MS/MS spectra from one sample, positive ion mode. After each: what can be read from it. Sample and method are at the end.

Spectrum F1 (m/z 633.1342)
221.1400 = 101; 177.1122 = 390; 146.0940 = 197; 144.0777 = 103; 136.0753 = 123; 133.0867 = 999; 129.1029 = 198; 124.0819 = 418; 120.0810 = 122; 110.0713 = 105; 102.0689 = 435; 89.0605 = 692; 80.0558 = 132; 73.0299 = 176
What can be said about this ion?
Formula C25H19F3N8O9 ([M+H]+), rings plus double bonds: 19. No structure assigned. RT 4.6 min.
Assigned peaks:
- 146.0940 C5H12N3O2+
- 144.0777 C5H10N3O2+
- 133.0867 C6H13O3+
- 110.0713 C5H8N3+
- 89.0605 C4H9O2+

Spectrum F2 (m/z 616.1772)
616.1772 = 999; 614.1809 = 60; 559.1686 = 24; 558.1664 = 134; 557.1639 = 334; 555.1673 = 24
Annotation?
Formula only (level 4): ion C30H24F2N7O6+; adduct uncertain. RT 5.3 min.

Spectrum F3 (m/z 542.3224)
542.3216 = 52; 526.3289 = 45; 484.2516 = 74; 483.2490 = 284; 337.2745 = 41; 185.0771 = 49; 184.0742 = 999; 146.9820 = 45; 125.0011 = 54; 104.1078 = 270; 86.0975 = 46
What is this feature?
Composition C26H50NNaO7P+; not identified further. Estimated probability 0.97. RT 6.1 min.
Assigned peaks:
- 542.3216 C26H50NNaO7P+ (precursor)
- 483.2490 C23H41NaO7P+ (loss of C3H9N)
- 146.9820 C2H5NaO4P+
- 104.1078 C5H14NO+
- 86.0975 C5H12N+

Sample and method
Sample origin: Homo sapiens
Acquired on: impact
Material: intestinal biopsy
Clinical group: inflammatory bowel disease
